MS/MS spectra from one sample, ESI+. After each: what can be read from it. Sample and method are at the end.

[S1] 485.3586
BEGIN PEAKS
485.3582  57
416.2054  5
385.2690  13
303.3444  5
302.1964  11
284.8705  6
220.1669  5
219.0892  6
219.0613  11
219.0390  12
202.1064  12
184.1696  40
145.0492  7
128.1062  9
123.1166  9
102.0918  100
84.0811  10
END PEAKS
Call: Likely formula C26H48N2O6 ([M+H]+, ion C26H49N2O6+). Eluted at 0.9 min.
Possible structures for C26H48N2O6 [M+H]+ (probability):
  CC1(C)CC(OC(=O)CCC(=O)OC2CC(C)(C)N(CCO)C(C)(C)C2)CC(C)(C)N1CCO (0.49)
  CCON1C(C)(C)CC(OC(=O)CCC(=O)OC2CC(C)(C)N(OCC)C(C)(C)C2)CC1(C)C (0.05)
  not listed (0.46)

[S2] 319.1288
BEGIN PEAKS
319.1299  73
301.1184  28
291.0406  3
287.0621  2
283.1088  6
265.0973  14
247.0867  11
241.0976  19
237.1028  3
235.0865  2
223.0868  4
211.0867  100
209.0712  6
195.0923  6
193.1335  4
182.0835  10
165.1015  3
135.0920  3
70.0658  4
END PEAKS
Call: Likely formula C16H18N2O5 ([M+H]+, ion C16H19N2O5+). Eluted at 1.1 min.
Possible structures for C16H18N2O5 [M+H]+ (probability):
  1-(1H-perimidin-2-yl)pentane-1,2,3,4,5-pentol, OCC(O)C(O)C(O)C(O)C1=Nc2cccc3cccc(c23)N1 (0.16)
  1-(9H-pyrido[3,4-b]indol-1-yl)pentane-1,2,3,4,5-pentol, OCC(O)C(O)C(O)C(O)c1nccc2c1[nH]c1ccccc12 (in silico) (0.13)
  1-(1H-benzo[f]benzimidazol-2-yl)pentane-1,2,3,4,5-pentol, OCC(O)C(O)C(O)C(O)c1nc2cc3ccccc3cc2[nH]1 (0.13)
  OCc1cc2c([nH]c3ccccc32)c(C(O)C(O)C(O)CO)n1 (0.06)
  not listed (0.52)

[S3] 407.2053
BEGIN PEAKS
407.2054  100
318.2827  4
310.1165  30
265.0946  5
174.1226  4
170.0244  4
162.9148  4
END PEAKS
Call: Unknown. Eluted at 1.5 min.

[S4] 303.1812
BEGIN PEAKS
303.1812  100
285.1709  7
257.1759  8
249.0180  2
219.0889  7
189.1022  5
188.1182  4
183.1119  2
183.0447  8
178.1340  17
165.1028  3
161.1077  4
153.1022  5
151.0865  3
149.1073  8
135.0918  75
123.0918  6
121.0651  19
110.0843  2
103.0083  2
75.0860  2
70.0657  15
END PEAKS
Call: Composition C16H23N4O2+; not identified further. Eluted at 1.6 min.

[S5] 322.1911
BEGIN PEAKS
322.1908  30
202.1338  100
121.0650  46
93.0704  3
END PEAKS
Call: Tentative composition C20H24N3O+. Eluted at 1.7 min.

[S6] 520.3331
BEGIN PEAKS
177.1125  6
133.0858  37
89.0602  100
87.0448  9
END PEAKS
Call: C22H46O12, seen as [M+NH4]+; assigned to undecaethylene glycol, OCCOCCOCCOCCOCCOCCOCCOCCOCCOCCOCCO. Likely class: Organooxygen compounds. Eluted at 1.7 min.
Possible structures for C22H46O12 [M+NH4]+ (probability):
  undecaethylene glycol, OCCOCCOCCOCCOCCOCCOCCOCCOCCOCCOCCO (0.96)
  not listed (0.04)

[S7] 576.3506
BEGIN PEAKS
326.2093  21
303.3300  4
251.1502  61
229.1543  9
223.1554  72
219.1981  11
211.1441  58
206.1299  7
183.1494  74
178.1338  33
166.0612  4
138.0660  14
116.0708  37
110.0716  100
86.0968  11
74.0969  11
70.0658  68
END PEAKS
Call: Likely formula C28H45N7O6 ([M+H]+, ion C28H46N7O6+). Likely class: Polypeptides. Eluted at 1.8 min.
Possible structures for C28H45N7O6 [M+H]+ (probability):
  CC(C)CC(NC(=O)C1CCCN1C(=O)C(CC(C)C)NC(=O)C(N)Cc1cnc[nH]1)C(=O)N1CCCC1C(=O)O (0.30)
  CC(C)CC(N)C(=O)NC(Cc1cnc[nH]1)C(=O)N1CCCC1C(=O)NC(CC(C)C)C(=O)N1CCCC1C(=O)O (in silico) (0.04)
  not listed (0.66)

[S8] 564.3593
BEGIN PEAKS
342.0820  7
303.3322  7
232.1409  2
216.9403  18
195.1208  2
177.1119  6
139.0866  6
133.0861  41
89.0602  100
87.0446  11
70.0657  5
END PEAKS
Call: C24H50O13, seen as [M+NH4]+; assigned to dodecaethylene glycol, OCCOCCOCCOCCOCCOCCOCCOCCOCCOCCOCCOCCO. Eluted at 1.8 min.
Possible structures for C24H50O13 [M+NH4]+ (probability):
  dodecaethylene glycol, OCCOCCOCCOCCOCCOCCOCCOCCOCCOCCOCCOCCO (0.94)
  not listed (0.06)

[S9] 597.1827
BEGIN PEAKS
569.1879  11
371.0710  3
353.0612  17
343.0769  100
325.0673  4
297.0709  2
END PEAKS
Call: No confident match or formula. Eluted at 1.9 min.

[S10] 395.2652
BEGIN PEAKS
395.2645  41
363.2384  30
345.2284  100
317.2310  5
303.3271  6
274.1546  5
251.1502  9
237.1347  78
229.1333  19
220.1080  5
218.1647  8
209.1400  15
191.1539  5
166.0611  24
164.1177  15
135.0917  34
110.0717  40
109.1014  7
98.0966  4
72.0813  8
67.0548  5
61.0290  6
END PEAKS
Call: Likely formula C20H34N4O4 ([M+H]+, ion C20H35N4O4+). Eluted at 1.9 min.

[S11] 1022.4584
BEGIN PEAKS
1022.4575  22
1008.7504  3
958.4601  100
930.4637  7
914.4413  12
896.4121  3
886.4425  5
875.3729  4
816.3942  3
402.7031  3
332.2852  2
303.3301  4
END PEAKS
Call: No annotation. Eluted at 1.9 min.

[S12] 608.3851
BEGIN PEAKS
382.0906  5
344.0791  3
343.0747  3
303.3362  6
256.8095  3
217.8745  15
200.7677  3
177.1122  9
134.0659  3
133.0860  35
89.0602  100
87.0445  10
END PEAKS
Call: C26H54O14, seen as [M+NH4]+; assigned to HO-PEG13-OH, OCCOCCOCCOCCOCCOCCOCCOCCOCCOCCOCCOCCOCCO. Likely class: Organooxygen compounds. Eluted at 1.9 min.
Possible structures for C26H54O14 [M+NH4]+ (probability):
  HO-PEG13-OH, OCCOCCOCCOCCOCCOCCOCCOCCOCCOCCOCCOCCOCCO (0.94)
  not listed (0.06)

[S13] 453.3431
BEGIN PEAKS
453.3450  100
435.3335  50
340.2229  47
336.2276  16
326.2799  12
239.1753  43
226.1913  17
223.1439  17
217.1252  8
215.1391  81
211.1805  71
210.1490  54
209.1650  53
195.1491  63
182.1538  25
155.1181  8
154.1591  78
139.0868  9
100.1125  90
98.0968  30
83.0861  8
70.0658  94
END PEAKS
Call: Composition C24H45N4O4+; not identified further. Eluted at 1.9 min.

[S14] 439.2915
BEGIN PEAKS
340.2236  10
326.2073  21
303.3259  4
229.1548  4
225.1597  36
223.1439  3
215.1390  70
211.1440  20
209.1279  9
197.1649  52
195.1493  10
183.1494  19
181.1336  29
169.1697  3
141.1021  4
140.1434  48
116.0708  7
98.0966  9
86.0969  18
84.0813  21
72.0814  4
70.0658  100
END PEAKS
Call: Likely formula C22H38N4O5 ([M+H]+, ion C22H39N4O5+). Likely class: Carboxylic acids and derivatives. Eluted at 2.0 min.

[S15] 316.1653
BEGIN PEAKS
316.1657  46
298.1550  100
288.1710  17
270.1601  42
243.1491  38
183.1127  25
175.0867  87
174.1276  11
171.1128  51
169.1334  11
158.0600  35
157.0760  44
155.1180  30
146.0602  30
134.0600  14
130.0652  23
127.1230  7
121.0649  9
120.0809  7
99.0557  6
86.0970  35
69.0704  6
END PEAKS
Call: Level 2: C17H21N3O3 | [M+H]+ | CC(C)CC1NC(=O)C2CC3(O)c4ccccc4NC3N2C1=O Stereochemistry is not determined. Eluted at 2.0 min.

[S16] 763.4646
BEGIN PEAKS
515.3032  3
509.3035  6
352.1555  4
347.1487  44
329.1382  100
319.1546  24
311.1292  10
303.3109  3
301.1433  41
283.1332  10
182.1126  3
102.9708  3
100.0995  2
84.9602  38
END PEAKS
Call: Unknown. Eluted at 2.1 min.

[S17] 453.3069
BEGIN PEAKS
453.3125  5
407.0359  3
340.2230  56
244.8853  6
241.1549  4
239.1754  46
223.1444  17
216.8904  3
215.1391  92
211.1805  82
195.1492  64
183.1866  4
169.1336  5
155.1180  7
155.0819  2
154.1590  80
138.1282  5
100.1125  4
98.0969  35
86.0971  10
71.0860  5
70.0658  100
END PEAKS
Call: Likely formula C23H40N4O5 ([M+H]+, ion C23H41N4O5+). Eluted at 2.1 min.

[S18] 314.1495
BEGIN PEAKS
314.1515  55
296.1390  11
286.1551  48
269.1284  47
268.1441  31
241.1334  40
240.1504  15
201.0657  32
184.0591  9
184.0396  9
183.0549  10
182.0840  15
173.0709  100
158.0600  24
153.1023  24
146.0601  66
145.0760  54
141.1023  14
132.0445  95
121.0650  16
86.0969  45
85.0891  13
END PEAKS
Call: Composition C17H20N3O3+; not identified further. Eluted at 2.1 min.

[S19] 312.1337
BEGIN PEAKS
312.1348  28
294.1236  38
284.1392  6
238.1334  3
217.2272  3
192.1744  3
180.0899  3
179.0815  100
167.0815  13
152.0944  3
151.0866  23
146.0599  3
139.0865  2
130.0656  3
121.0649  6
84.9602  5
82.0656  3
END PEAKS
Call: Likely formula C17H17N3O3 ([M+H]+, ion C17H18N3O3+). Likely class: Indoles and derivatives. Eluted at 2.2 min.

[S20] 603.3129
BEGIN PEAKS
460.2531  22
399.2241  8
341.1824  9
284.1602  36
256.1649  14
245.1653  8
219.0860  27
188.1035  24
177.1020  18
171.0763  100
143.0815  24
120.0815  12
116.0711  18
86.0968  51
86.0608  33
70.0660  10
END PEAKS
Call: Likely formula C29H42N6O8 ([M+H]+, ion C29H43N6O8+). Eluted at 2.2 min.

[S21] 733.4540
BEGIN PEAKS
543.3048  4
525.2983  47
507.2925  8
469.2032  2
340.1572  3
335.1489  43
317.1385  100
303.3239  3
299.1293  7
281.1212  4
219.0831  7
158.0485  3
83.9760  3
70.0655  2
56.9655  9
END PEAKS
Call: Not annotated. Eluted at 2.2 min.

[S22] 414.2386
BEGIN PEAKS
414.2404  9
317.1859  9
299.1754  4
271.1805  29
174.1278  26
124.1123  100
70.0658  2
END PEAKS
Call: Formula C23H31N3O4 ([M+H]+), rings plus double bonds: 10. No structure assigned. Eluted at 2.2 min.

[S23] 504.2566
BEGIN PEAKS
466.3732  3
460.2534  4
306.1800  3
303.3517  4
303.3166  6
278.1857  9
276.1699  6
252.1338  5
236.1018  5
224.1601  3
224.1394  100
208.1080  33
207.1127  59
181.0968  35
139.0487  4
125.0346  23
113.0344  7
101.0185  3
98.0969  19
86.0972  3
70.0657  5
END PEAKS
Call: C26H33F3N5O2+ fits the precursor and fragments; [M+H]+ of C26H32F3N5O2. Structure not assigned. Eluted at 2.3 min.

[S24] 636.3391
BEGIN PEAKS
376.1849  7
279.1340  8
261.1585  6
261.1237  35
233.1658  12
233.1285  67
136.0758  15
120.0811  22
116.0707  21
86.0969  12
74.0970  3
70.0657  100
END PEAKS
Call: Likely formula C34H45N5O7 ([M+H]+, ion C34H46N5O7+). Eluted at 2.3 min.
Possible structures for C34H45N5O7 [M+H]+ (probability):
  CCC(C)C(NC(=O)C(N)Cc1ccccc1)C(=O)N1CCCC1C(=O)NC(Cc1ccc(O)cc1)C(=O)N1CCCC1C(=O)O (in silico) (0.07)
  CC(C)CC(NC(=O)C(N)Cc1ccccc1)C(=O)N1CCCC1C(=O)NC(Cc1ccc(O)cc1)C(=O)N1CCCC1C(=O)O (in silico) (0.03)
  not listed (0.90)

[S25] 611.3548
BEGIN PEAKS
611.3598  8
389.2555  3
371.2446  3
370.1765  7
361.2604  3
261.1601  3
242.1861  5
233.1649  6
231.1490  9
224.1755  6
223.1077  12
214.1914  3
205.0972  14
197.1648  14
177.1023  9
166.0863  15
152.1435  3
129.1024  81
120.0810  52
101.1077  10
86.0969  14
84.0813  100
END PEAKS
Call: Likely formula C32H46N6O6 ([M+H]+, ion C32H47N6O6+). Likely class: Polypeptides. Eluted at 2.3 min.

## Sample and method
Organism or sample type: Staphylococcus
Mass spectrometer: Q Exactive HF
Preparation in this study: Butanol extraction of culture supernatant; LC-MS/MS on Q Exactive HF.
Study design: Butanol-extracted peptides from bacterial culture supernatants of Staphylococcus were analysed by non-targeted LC-MS/MS. The design includes heterologous expression of an antimicrobial peptide gene cluster and knockouts of individual cluster genes, plus cultures in different media.
Sample: medium: BHI
Project: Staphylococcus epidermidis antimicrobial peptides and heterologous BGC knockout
Keywords: Antimicrobial Peptides, Non-targeted Metabolomics
